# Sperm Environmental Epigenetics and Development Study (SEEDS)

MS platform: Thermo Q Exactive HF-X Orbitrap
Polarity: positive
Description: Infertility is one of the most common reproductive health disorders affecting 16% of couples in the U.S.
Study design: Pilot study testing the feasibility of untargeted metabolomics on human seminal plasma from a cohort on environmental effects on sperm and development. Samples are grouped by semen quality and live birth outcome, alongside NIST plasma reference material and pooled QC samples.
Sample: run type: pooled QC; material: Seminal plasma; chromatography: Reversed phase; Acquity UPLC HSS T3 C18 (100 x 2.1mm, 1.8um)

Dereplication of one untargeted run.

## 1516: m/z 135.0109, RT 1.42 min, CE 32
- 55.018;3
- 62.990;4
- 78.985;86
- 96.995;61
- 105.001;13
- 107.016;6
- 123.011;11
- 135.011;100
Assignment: Ion formula probably C4H7O3S+. Confidence 0.57.
Peak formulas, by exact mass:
  62.990: CH3OS+ (C3H4O2 lost)
  78.985: CH3O2S+ (C3H4O lost)
  96.995: CH5O3S+ (C3H2 lost)
  105.001: C3H5O2S+ (CH2O lost)
  107.016: C3H7O2S+ (CO lost)
  135.011: C4H7O3S+ (precursor)

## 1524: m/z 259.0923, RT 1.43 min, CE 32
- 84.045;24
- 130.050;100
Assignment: Composition C10H15N2O6+; not identified further. Class: Carboxylic acids and derivatives. Confidence 1.00.
Peak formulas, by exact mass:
  84.045: C4H6NO+
  130.050: C5H8NO3+

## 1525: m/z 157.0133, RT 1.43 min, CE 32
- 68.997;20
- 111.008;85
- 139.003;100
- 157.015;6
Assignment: C6H5O5+; most likely C6H4O5 as [M+H]+. No structure assigned. Confidence 0.92.
Peak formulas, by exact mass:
  68.997: C3HO2+ (C3H4O3 lost)
  111.008: C5H3O3+ (CH2O2 lost)
  157.015: C6H5O5+ (precursor)
Ranked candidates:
  2-hydroxy-6-oxopyran-4-carboxylic acid, O=C(O)c1cc(O)oc(=O)c1 as [M+H]+ (10%)
  Citric acid, O=C(O)CC(O)(CC(=O)O)C(=O)O as [M+H-2H2O]+ (8%)
  4-hydroxy-6-oxopyran-3-carboxylic acid, O=C(O)c1coc(=O)cc1O as [M+H]+ (7%)
  other (75%)

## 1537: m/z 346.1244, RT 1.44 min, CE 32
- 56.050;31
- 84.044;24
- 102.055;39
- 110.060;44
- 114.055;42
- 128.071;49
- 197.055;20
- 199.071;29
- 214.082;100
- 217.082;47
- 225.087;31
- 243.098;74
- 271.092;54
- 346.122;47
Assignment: Composition C13H20N3O8+; not identified further. Confidence 0.91.
Peak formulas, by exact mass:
  56.050: C3H6N+
  84.044: C4H6NO+
  102.055: C4H8NO2+
  110.060: C6H8NO+
  114.055: C5H8NO2+
  128.071: C6H10NO2+
  197.055: C8H9N2O4+
  199.071: C8H11N2O4+
  214.082: C8H12N3O4+
  217.082: C8H13N2O5+
  225.087: C10H13N2O4+
  243.098: C10H15N2O5+
  271.092: C11H15N2O6+ (C2H5NO2 lost)
  346.122: C13H20N3O8+ (precursor)

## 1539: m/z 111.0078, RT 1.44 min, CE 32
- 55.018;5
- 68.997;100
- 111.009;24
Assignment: Ion formula probably C5H3O3+. Confidence 0.78.
Peak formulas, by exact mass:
  55.018: C3H3O+ (C2O2 lost)
  68.997: C3HO2+ (C2H2O lost)
  111.009: C5H3O3+ (precursor)

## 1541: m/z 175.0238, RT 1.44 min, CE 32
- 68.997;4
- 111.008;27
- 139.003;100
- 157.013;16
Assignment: C6H7O6+; most likely C6H6O6 as [M+H]+. No structure assigned. Class: Carboxylic acids and derivatives. Confidence 0.99.
Peak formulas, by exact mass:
  68.997: C3HO2+
  111.008: C5H3O3+ (CH2O2 + H2O lost)
  157.013: C6H5O5+ (H2O lost)
Ranked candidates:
  Aconitic acid, O=C(O)C=C(CC(=O)O)C(=O)O as [M+H]+ (44%)
  3,4-dihydroxyhexa-2,4-dienedioic acid, O=C(O)C=C(O)C(O)=CC(=O)O as [M+H]+ (18%)
  Citric acid, O=C(O)CC(O)(CC(=O)O)C(=O)O as [M+H-H2O]+ (15%)
  4,5,6-trihydroxycyclohexane-1,2,3-trione, O=C1C(=O)C(O)C(O)C(O)C1=O as [M+H]+ (4%)
  other (19%)

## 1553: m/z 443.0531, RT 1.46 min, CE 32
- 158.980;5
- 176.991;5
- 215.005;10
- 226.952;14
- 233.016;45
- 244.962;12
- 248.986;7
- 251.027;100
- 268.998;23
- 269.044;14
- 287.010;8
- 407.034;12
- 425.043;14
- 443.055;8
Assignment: Unassigned.

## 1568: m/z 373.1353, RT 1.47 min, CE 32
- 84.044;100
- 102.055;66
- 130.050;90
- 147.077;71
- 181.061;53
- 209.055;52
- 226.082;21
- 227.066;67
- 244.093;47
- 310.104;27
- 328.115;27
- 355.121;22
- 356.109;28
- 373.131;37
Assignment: C14H21N4O8+; most likely C14H20N4O8 as [M+H]+. No structure assigned. Confidence 0.85.
Peak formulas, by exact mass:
  84.044: C4H6NO+
  102.055: C4H8NO2+
  130.050: C5H8NO3+
  147.077: C5H11N2O3+
  181.061: C8H9N2O3+
  209.055: C9H9N2O4+
  226.082: C9H12N3O4+
  227.066: C9H11N2O5+
  244.093: C9H14N3O5+
  310.104: C13H16N3O6+ (CH5NO2 lost)
  328.115: C13H18N3O7+ (CH3NO lost)
  356.109: C14H18N3O8+ (NH3 lost)
Ranked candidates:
  NC(=O)CCC(NC(=O)C(CC(=O)O)NC(=O)C1CCC(=O)N1)C(=O)O as [M+H]+ (in silico) (8%)
  Glu-Asp-Gln, NC(=O)CCC(NC(=O)C(CC(=O)O)NC(=O)C(N)CCC(=O)O)C(=O)O as [M+H-H2O]+ (6%)
  other (86%)

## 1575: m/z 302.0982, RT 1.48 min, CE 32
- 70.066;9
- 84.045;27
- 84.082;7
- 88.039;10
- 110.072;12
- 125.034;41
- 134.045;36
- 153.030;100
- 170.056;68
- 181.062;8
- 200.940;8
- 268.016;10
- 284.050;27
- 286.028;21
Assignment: Ion formula probably C11H16N3O7+. Confidence 0.60.
Peak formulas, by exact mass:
  70.066: C4H8N+
  84.045: C4H6NO+
  88.039: C3H6NO2+
  125.034: C5H5N2O2+
  134.045: C4H8NO4+
  153.030: C6H5N2O3+
  170.056: C6H8N3O3+
Ranked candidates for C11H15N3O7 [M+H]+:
  5-Carbamoylmethyl uridine, NC(=O)Cc1cn(C2OC(CO)C(O)C2O)c(=O)[nH]c1=O (43%)
  other (57%)

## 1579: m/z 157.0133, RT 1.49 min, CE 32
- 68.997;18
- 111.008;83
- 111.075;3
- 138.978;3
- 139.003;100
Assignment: Composition C6H5O5+; not identified further. Confidence 1.00.
Peak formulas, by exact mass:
  68.997: C3HO2+ (C3H4O3 lost)
  111.008: C5H3O3+ (CH2O2 lost)

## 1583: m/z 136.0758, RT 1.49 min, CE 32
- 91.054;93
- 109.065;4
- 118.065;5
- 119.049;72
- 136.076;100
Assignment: Composition C8H10NO+; not identified further. May be an in-source fragment. Confidence 1.00.
Peak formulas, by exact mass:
  91.054: C7H7+ (CH3NO lost)
  118.065: C8H8N+ (H2O lost)
  119.049: C8H7O+ (NH3 lost)
  136.076: C8H10NO+ (precursor)

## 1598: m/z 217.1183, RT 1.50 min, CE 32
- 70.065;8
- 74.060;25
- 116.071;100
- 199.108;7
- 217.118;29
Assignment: H-thr-pro-oh, C9H16N2O4, [M+H]+, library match (level 2). SMILES CC(O)C(N)C(=O)N1CCCC1C(=O)O. (Organic acids and derivatives > Carboxylic acids and derivatives).
Peak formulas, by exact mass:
  70.065: C4H8N+ pyrrolinium (proline/pyrrolidine immonium)
  74.060: C3H8NO+
  116.071: C5H10NO2+ (*N1CCCC1C(=O)O)
  199.108: C9H15N2O3+ (H2O lost)
  217.118: C9H17N2O4+ (precursor)

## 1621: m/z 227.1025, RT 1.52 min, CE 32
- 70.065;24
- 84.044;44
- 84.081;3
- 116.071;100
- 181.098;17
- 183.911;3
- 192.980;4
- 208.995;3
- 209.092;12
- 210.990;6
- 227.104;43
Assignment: Putatively PyroGlu-Pro (C10H14N2O4, [M+H]+): O=C1CCC(C(=O)N2CCCC2C(=O)O)N1. (Organic acids and derivatives > Carboxylic acids and derivatives).
Peak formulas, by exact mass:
  70.065: C4H8N+ pyrrolinium (proline/pyrrolidine immonium)
  84.044: C4H6NO+ (*C1CCC(=O)N1)
  84.081: C5H10N+
  116.071: C5H10NO2+
  181.098: C9H13N2O2+ (CH2O2 lost)
  209.092: C10H13N2O3+ (H2O lost)
  227.104: C10H15N2O4+ (precursor)

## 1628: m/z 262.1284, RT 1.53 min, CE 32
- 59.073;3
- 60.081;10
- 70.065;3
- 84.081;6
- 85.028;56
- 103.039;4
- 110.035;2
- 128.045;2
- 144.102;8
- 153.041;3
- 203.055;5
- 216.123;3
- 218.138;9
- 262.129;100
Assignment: CAR 4:1;O2, C11H19NO6, [M+H]+; acylcarnitine by its class-specific fragments.
Peak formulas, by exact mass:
  60.081: C3H10N+
  70.065: C4H8N+
  84.081: C5H10N+
  85.028: C4H5O2+
  103.039: C4H7O3+
  144.102: C7H14NO2+
  203.055: C8H11O6+ (C3H9N lost)
  216.123: C10H18NO4+ (CH2O2 lost)
  218.138: C10H20NO4+ (CO2 lost)
  262.129: C11H20NO6+ (precursor)

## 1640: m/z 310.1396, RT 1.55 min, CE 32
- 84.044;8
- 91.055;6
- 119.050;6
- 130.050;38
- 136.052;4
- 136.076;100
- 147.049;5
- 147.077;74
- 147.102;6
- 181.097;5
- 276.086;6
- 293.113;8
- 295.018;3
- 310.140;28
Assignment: Composition C14H20N3O5+; not identified further. Class: Carboxylic acids and derivatives. Confidence 1.00.
Peak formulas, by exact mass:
  84.044: C4H6NO+
  91.055: C7H7+
  119.050: C8H7O+
  130.050: C5H8NO3+
  136.076: C8H10NO+
  147.077: C5H11N2O3+
  147.102: C7H15O3+
  181.097: C9H13N2O2+
  293.113: C14H17N2O5+ (NH3 lost)
  310.140: C14H20N3O5+ (precursor)

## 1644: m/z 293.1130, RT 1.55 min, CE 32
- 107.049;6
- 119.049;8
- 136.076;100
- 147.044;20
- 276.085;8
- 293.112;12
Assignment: C14H17N2O5+; most likely C14H16N2O5 as [M+H]+. No structure assigned. Class: Carboxylic acids and derivatives. Confidence 0.75.
Peak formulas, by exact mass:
  107.049: C7H7O+
  119.049: C8H7O+
  136.076: C8H10NO+
  147.044: C9H7O2+
  293.112: C14H17N2O5+ (precursor)
Ranked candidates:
  NC(Cc1ccc(O)cc1)C(=O)N1C(=O)CCC1C(=O)O as [M+H]+ (in silico) (14%)
  tyrosylglutamic acid, NC(Cc1ccc(O)cc1)C(=O)NC(CCC(=O)O)C(=O)O as [M+H-H2O]+ (12%)
  other (74%)

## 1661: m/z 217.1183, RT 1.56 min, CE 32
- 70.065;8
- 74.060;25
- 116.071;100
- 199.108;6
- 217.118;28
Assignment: Putatively H-thr-pro-oh (C9H16N2O4, [M+H]+): CC(O)C(N)C(=O)N1CCCC1C(=O)O. Class: Carboxylic acids and derivatives.
Peak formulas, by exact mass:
  70.065: C4H8N+ pyrrolinium (proline/pyrrolidine immonium)
  74.060: C3H8NO+
  116.071: C5H10NO2+ (*N1CCCC1C(=O)O)
  199.108: C9H15N2O3+ (H2O lost)
  217.118: C9H17N2O4+ (precursor)

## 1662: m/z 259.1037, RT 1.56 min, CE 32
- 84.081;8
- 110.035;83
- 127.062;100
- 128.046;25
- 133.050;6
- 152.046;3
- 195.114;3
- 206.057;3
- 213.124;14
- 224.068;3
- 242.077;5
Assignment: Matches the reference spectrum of Acadesine. Formula C9H14N4O5, ion [M+H]+, structure N=C(O)c1ncn(C2OC(CO)C(O)C2O)c1N. Compound class: Nucleosides, nucleotides, and analogues > Imidazole ribonucleosides and ribonucleotides.
Peak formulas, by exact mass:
  110.035: C4H4N3O+
  127.062: C4H7N4O+ (*n1cnc(C(=N)O)c1N)
  128.046: C4H6N3O2+
  133.050: C5H9O4+ (*C1OC(CO)C(O)C1O)
  152.046: C6H6N3O2+
  206.057: C9H8N3O3+ (2 H2O + NH3 lost)
  242.077: C9H12N3O5+ (NH3 lost)

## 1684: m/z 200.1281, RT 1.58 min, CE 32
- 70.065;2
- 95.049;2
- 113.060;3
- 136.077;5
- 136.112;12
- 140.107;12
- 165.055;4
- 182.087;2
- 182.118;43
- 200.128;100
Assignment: C10H18NO3+; most likely C10H17NO3 as [M+H]+. No structure assigned. Confidence 0.85.
Peak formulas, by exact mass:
  70.065: C4H8N+
  95.049: C6H7O+
  113.060: C6H9O2+ (C4H9NO lost)
  136.077: C8H10NO+ (C2H8O2 lost)
  136.112: C9H14N+ (CH2O2 + H2O lost)
  140.107: C8H14NO+ (C2H4O2 lost)
  182.118: C10H16NO2+ (H2O lost)
  200.128: C10H18NO3+ (precursor)
Ranked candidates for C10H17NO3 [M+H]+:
  O=C(O)CC1(O)CCN2CCCC2C1 (15%)
  other (85%)

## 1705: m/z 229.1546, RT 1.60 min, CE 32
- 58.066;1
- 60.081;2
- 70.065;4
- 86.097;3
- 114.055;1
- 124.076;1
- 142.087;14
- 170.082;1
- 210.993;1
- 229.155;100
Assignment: Composition C11H21N2O3+; not identified further. Class: Carboxylic acids and derivatives. Confidence 0.99.
Peak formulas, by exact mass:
  58.066: C3H8N+
  60.081: C3H10N+
  70.065: C4H8N+
  86.097: C5H12N+
  114.055: C5H8NO2+
  124.076: C7H10NO+
  142.087: C7H12NO2+ (C4H9NO lost)
  229.155: C11H21N2O3+ (precursor)
